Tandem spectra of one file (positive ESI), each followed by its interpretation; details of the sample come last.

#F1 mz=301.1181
Large (above 10% of base peak) | 121.0651 [C8H9O+], 136.0757 [C8H10NO+], 211.0867 [C13H11N2O+ (C3H6O3 lost)], 239.0813 [C14H11N2O2+ (C2H6O2 lost)], 283.1078 [C16H15N2O3+ (H2O lost)]
Small (below 10%) | 119.0495, 122.0686, 132.8981, 138.0913, 161.8342, 164.0694, 185.0710 [C11H9N2O+], 220.7441, 220.7659, 222.0792, 235.0868 [C15H11N2O+ (CH6O3 lost)], 247.0865 [C16H11N2O+ (3 H2O lost)], 250.8274, 265.0970 [C16H13N2O2+ (2 H2O lost)], 283.1411, 301.1184 [C16H17N2O4+ (precursor)]
Annotation?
Ion C16H17N2O4+, likely [M+H]+ of C16H16N2O4; structure open. RT 121 s.

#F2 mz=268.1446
Large (above 10% of base peak) | 121.0650 [C8H9O+], 135.0917 [C8H11N2+], 136.0995 [C8H12N2+•], 268.1441 [C16H18N3O+ (precursor)]
Small (below 10%) | 105.0699 [C8H9+], 110.0967, 209.1071, 223.0876 [C14H11N2O+ (C2H7N lost)]
Identity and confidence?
The ion is C16H18N3O+. RT 122 s.
Ranked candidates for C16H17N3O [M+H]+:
  3-[2-(dimethylamino)anilino]-1,3-dihydroindol-2-one, CN(C)c1ccccc1NC1C(=O)Nc2ccccc21: 10%
  3-[4-(dimethylamino)anilino]-1,3-dihydroindol-2-one, CN(C)c1ccc(NC2C(=O)Nc3ccccc32)cc1: 6%
  something else: 84%

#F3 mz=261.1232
Large (above 10% of base peak) | 70.0657 [C4H8N+], 86.0605 [C4H8NO+], 98.0606 [C5H8NO+], 107.0493 [C7H7O+], 114.0551 [C5H8NO2+], 120.0809 [C8H10N+], 121.0651 [C8H9O+], 136.0757 [C8H10NO+], 155.0810 [C7H11N2O2+], 187.1231 [C12H15N2+ (C2H2O3 lost)], 215.1179 [C13H15N2O+ (CH2O2 lost)], 233.1288 [C13H17N2O2+ (CO lost)], 261.1239 [C14H17N2O3+ (precursor)]
Small (below 10%) | 53.0175, 68.0501 [C4H6N+], 113.0711 [C5H9N2O+], 119.0494 [C8H7O+], 123.0917 [C7H11N2+], 141.1714, 147.0443 [C9H7O2+], 151.0765, 154.0731, 170.0685, 188.1059, 188.8269, 224.8888, 243.1136 [C14H15N2O2+ (H2O lost)], 243.1497
Annotation?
Ion C14H17N2O3+, likely [M+H]+ of C14H16N2O3; structure open. RT 128 s.
Ranked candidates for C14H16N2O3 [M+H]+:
  cyclo(Phe-4-Hyp), O=C1C(Cc2ccccc2)N=C(O)C2CC(O)CN12: 30%
  cyclo(tyrosyl-prolyl), O=C1NC(Cc2ccc(O)cc2)C(=O)N2CCCC12: 27%
  cyclo(-L-Phe-D-6-Hyp), O=C1C(Cc2ccccc2)N=C(O)C2(O)CCCN12: 9%
  O=C1NC(Cc2ccccc2)C(=O)N2CCC(O)C12: 3%
  something else: 31%

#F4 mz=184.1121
Large (above 10% of base peak) | 130.0652 [C9H8N+ (C4H6 lost)], 143.0729 [C10H9N+•], 156.0807 [C11H10N+ (C2H4 lost)], 184.1121 [C13H14N+ (precursor)]
Small (below 10%) | 67.0549 [C5H7+], 70.0657, 71.0691, 118.0653 [C8H8N+ (C5H6 lost)], 129.0698, 138.1275, 139.1312, 155.0730, 168.0810, 169.0888 [C12H11N+•], 182.0961
What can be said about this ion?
The ion is C13H14N+. RT 141 s.

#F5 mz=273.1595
Large (above 10% of base peak) | 121.0650 [C8H9O+], 136.0757 [C8H10NO+], 273.1598 [C16H21N2O2+ (precursor)]
Small (below 10%) | 106.9869, 110.0602 [C6H8NO+], 153.1021 [C8H13N2O+], 165.1028 [C9H13N2O+], 178.0393, 255.1492 [C16H19N2O+ (H2O lost)]
Identity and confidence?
Best ion formula, uncertain: C16H21N2O2+. RT 149 s.
Ranked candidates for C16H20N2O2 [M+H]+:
  4-[2-[2-[2-(4-hydroxyphenyl)ethyl]hydrazinyl]ethyl]phenol, Oc1ccc(CCNNCCc2ccc(O)cc2)cc1: 13%
  something else: 87%

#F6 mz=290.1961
Large (above 10% of base peak) | 57.0705 [C4H9+], 74.0970 [C4H12N+]
Small (below 10%) | 221.0202
Best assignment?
The ion is C14H28NO5+. RT 150 s.

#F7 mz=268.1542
Large (above 10% of base peak) | 75.0268, 105.0702 [C8H9+], 121.0650 [C8H9O+], 138.0913 [C8H12NO+], 164.0704 [C9H10NO2+], 268.1578 [C14H22NO4+ (precursor)]
Small (below 10%) | 61.0115, 69.0706, 85.0650, 91.0216, 103.0757, 112.0760 [C6H10NO+], 130.0864 [C6H12NO2+], 147.0471, 148.1122 [C10H14N+], 178.1223 [C11H16NO+ (C3H6O3 lost)], 196.8127, 202.1233, 232.1331 [C14H18NO2+ (2 H2O lost)], 250.1458
What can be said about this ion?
Ion C14H22NO4+, likely [M+H]+ of C14H21NO4; structure open. Likely class: Phenols. RT 150 s.
Ranked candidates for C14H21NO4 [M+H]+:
  CC(C)(CO)C(O)C(=O)NCCc1ccc(O)cc1 (in silico): 22%
  something else: 78%

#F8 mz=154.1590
Large (above 10% of base peak) | 67.0549 [C5H7+ (C5H13N lost)], 69.0705 [C5H9+ (C5H11N lost)], 72.9378, 81.0704 [C6H9+ (C4H11N lost)], 95.0859 [C7H11+ (C3H9N lost)], 113.9639, 131.9746, 137.1325 [C10H17+ (NH3 lost)], 154.1589 [C10H20N+ (precursor)]
Small (below 10%) | 51.9407, 55.0549 [C4H7+ (C6H13N lost)], 57.0706 [C4H9+ (C6H11N lost)], 70.0657 [C4H8N+ (C6H12 lost)], 71.9409, 79.9074, 84.0815 [C5H10N+ (C5H10 lost)], 90.9481, 98.0971, 109.1013, 126.0918, 141.9078
What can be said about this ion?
The ion is C10H20N+. RT 166 s.

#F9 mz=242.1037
Large (above 10% of base peak) | 199.0973 [C11H11N4+ (HNCO lost)], 225.0770 [C12H9N4O+ (NH3 lost)], 242.1033 [C12H12N5O+ (precursor)]
Small (below 10%) | 63.9067, 64.0835, 86.0295, 100.0389, 118.0655 [C8H8N+], 120.0445 [C7H6NO+], 125.0346, 197.1071, 200.0828 [C11H10N3O+ (CH2N2 lost)], 224.9000
What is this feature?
Ion C12H12N5O+, likely [M+H]+ of C12H11N5O; structure open. RT 169 s.
Ranked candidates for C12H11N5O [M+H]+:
  Peldesine, Nc1nc(=O)c2[nH]cc(Cc3cccnc3)c2[nH]1: 22%
  something else: 78%

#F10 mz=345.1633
Large (above 10% of base peak) | 121.0649 [C8H9O+], 225.1056 [C11H17N2OS+], 345.1631 [C19H25N2O2S+ (precursor)]
Small (below 10%) | 55.0353, 80.9265, 91.0548, 93.0700 [C7H9+], 102.9969, 123.0915, 174.8941, 177.1030 [C10H13N2O+], 211.7598, 221.1750, 335.9791
What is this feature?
The ion is C19H25N2O2S+. RT 170 s.

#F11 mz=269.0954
Large (above 10% of base peak) | 105.0704 [C8H9+], 121.0286 [C7H5O2+], 121.0653 [C8H9O+], 149.0744 [C5H13N2OS+], 192.0654 [C10H10NO3+ (C2H7NS lost)]
Small (below 10%) | 78.0377, 102.0374 [C4H8NS+], 117.0576, 118.0609, 131.0639 [C5H11N2S+], 142.0658, 148.0215, 149.1072 [C9H13N2+], 223.2709, 236.1040
What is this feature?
Ion C12H17N2O3S+, likely [M+H]+ of C12H16N2O3S; structure open. RT 177 s.
Ranked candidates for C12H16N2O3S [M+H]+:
  O=C(CCNC(=O)c1ccc(O)cc1)NCCS (in silico): 21%
  something else: 79%

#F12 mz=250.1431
Large (above 10% of base peak) | 85.0654 [C5H9O+], 105.0702 [C8H9+], 176.1435 [C12H18N+ (C2H2O3 lost)], 204.1384 [C13H18NO+ (CH2O2 lost)], 232.1332 [C14H18NO2+ (H2O lost)]
Small (below 10%) | 55.0549, 72.0813 [C4H10N+], 72.9096, 73.0847, 83.0498, 86.0966, 120.0812, 121.0648 [C8H9O+], 121.0839, 122.0875, 122.0969 [C8H12N+], 132.0810 [C9H10N+], 175.1314, 177.1402, 178.0860 [C10H12NO2+ (C4H8O lost)], 214.1217, 222.1573, 224.2071, 250.1445 [C14H20NO3+ (precursor)]
What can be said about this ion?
The ion is C14H20NO3+. RT 177 s.

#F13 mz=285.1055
Large (above 10% of base peak) | 117.0575 [C8H7N+•], 148.0215 [C8H6NS+], 151.0212 [C8H7OS+], 235.0995 [C16H13NO+•], 268.0789 [C16H14NOS+ (NH3 lost)]
Small (below 10%) | 118.0656 [C8H8N+], 123.0262, 139.0211, 218.7834, 218.8092
Annotation?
Ion C16H17N2OS+, likely [M+H]+ of C16H16N2OS; structure open. RT 178 s.

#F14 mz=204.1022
Large (above 10% of base peak) | 105.0703 [C8H9+ (C4H5NO2 lost)], 187.0750 [C12H11O2+ (NH3 lost)], 204.1020 [C12H14NO2+ (precursor)]
Small (below 10%) | 60.0452 [C2H6NO+], 117.0704 [C9H9+ (C3H5NO2 lost)], 159.0804 [C11H11O+ (CH3NO lost)], 159.1752
Which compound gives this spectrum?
The ion is C12H14NO2+. RT 178 s.

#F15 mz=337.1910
Large (above 10% of base peak) | 84.0813 [C5H10N+], 86.0969 [C5H12N+], 107.0492 [C7H7O+], 236.1068 [C16H14NO+], 252.1005, 264.1021 [C17H14NO2+ (C4H11N lost)], 320.1643 [C21H22NO2+ (NH3 lost)], 337.1912 [C21H25N2O2+ (precursor)]
Small (below 10%) | 69.0425, 69.0705, 109.8422, 120.0442, 174.0558, 207.0804 [C15H11O+], 209.0177, 225.1644 [C17H21+], 235.0748 [C16H11O2+], 292.1686
What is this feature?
The ion is C21H25N2O2+. RT 184 s.

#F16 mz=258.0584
Large (above 10% of base peak) | 117.0576 [C8H7N+•], 141.0004 [C6H5O2S+], 241.0554 [C14H11NOS+•], 258.0580 [C14H12NO2S+ (precursor)]
Small (below 10%) | 118.0651, 132.0446 [C8H6NO+], 134.0601, 208.0745, 209.0833, 210.0914, 223.1401, 234.9507, 240.0471
Annotation?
Ion C14H12NO2S+, likely [M+H]+ of C14H11NO2S; structure open. RT 184 s.
Ranked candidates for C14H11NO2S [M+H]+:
  O=S(c1ccc(O)cc1)c1c[nH]c2ccccc12 (in silico): 21%
  something else: 79%

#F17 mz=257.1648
Large (above 10% of base peak) | 84.0813 [C5H10N+], 136.0758 [C8H10NO+], 146.0603 [C9H8NO+], 257.1642 [C16H21N2O+ (precursor)]
Small (below 10%) | 80.9481, 83.0608, 91.0545 [C7H7+], 105.0702 [C8H9+], 110.0604, 157.1010 [C12H13+], 165.1024 [C9H13N2O+ (C7H8 lost)], 175.1113 [C12H15O+ (C4H6N2 lost)], 214.1226, 228.1377 [C15H18NO+ (CH3N lost)], 240.1565
Which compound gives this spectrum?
Ion C16H21N2O+, likely [M+H]+ of C16H20N2O; structure open. RT 190 s.

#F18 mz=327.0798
Large (above 10% of base peak) | 127.0504 [C5H7N2O2+], 245.0262 [C13H9O3S+ (C4H6N2 lost)], 327.0793 [C17H15N2O3S+ (precursor)]
Small (below 10%) | 83.0608, 150.9850, 203.0816, 233.0376 [C11H9N2O2S+ (C6H6O lost)]
Annotation?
Ion C17H15N2O3S+; neutral C17H14N2O3S, RDBE 12; structure open. RT 191 s.

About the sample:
Organism or sample type: Escherichia coli
MS platform: Q Exactive HF
Preparation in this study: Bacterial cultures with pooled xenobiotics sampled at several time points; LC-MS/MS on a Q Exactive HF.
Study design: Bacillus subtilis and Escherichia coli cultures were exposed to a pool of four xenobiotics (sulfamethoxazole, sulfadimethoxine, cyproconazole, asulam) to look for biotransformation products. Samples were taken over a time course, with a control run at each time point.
Method: Q Exactive HF
Time: time point 9
Data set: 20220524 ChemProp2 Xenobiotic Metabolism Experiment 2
